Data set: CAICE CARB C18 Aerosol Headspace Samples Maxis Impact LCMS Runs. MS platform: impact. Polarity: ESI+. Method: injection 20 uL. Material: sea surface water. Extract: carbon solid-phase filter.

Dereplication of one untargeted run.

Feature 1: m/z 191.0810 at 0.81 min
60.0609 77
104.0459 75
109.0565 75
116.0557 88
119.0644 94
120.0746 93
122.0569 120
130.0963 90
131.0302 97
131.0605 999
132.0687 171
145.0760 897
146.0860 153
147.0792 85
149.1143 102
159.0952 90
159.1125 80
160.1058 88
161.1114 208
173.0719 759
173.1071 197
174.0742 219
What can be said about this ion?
[M+H]+ of C10H10N2O2: Procodazole, O=C(O)CCc1nc2ccccc2[nH]1.
Peak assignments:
  173.0719: C10H9N2O+
  145.0760: C9H9N2+
  131.0605: C8H7N2+ (*Cc1nc2ccccc2[nH]1)
Candidates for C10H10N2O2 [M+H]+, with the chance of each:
  Procodazole, O=C(O)CCc1nc2ccccc2[nH]1 (0.95)
  not listed (0.05)

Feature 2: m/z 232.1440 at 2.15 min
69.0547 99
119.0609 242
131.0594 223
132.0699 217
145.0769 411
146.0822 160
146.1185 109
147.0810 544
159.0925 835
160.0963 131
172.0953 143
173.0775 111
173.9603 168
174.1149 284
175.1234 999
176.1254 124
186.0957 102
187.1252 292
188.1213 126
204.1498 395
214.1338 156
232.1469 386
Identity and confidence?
Best ion formula, uncertain: C13H18N3O+.
Peak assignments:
  232.1469: C13H18N3O+ precursor
  214.1338: C13H16N3+
  204.1498: C12H18N3+
  187.1252: C12H15N2+
  175.1234: C11H15N2+
  159.0925: C10H11N2+
  147.0810: C10H11O+
  145.0769: C9H9N2+
  131.0594: C8H7N2+
  119.0609: C7H7N2+
Candidates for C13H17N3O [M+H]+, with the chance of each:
  Cc1nc2ccc(C(C)(C)CNC=O)cc2[nH]1 (0.09)
  2-amino-1-(1-methyl-2-propan-2-ylbenzimidazol-5-yl)ethanone, CC(C)c1nc2cc(C(=O)CN)ccc2n1C (0.04)
  not listed (0.87)

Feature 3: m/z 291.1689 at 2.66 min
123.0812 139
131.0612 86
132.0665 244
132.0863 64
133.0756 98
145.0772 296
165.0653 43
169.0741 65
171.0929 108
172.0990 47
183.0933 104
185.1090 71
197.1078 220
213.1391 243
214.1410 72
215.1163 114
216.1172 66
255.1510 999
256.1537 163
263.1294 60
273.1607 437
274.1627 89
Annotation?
Likely formula C16H22N2O3 ([M+H]+, ion C16H23N2O3+).
Peak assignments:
  273.1607: C16H21N2O2+
  255.1510: C16H19N2O+
  215.1163: C13H15N2O+
  213.1391: C14H17N2+
  197.1078: C13H13N2+
  185.1090: C12H13N2+
  171.0929: C11H11N2+
  165.0653: C8H9N2O2+
  145.0772: C9H9N2+
  133.0756: C8H9N2+
  132.0665: C5H10NO3+
  131.0612: C8H7N2+
  123.0812: C8H11O+

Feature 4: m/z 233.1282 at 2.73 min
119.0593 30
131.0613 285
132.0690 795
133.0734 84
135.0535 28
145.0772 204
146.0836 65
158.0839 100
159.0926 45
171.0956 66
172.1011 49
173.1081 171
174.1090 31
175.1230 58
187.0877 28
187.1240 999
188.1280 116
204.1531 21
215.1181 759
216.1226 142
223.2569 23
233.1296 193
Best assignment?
Likely formula C13H16N2O2 ([M+H]+, ion C13H17N2O2+). Likely class: Benzimidazoles.
Peak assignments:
  233.1296: C13H17N2O2+ precursor
  215.1181: C13H15N2O+
  187.1240: C12H15N2+
  175.1230: C11H15N2+
  173.1081: C11H13N2+
  159.0926: C10H11N2+
  145.0772: C9H9N2+
  131.0613: C8H7N2+
Candidates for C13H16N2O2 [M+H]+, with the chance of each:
  Pirmagrel, O=C(O)CCCCCc1cccc2cncn12 (0.29)
  4-(1H-benzimidazol-2-yl)-3,3-dimethylbutanoic acid, CC(C)(CC(=O)O)Cc1nc2ccccc2[nH]1 (0.06)
  6-(1H-benzimidazol-2-yl)hexanoic acid, O=C(O)CCCCCc1nc2ccccc2[nH]1 (0.06)
  not listed (0.59)

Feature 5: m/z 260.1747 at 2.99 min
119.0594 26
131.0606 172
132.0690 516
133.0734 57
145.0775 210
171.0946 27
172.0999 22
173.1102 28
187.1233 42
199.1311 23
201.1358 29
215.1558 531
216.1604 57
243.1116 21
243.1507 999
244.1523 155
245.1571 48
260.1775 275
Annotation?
Likely formula C15H21N3O ([M+H]+, ion C15H22N3O+).
Peak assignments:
  260.1775: C15H22N3O+ precursor
  243.1507: C15H19N2O+
  215.1558: C14H19N2+
  187.1233: C12H15N2+
  145.0775: C9H9N2+
  131.0606: C8H7N2+
Candidates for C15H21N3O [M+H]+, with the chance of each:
  NC(=O)CCCCCCCc1nc2ccccc2[nH]1 (in silico) (0.18)
  not listed (0.82)
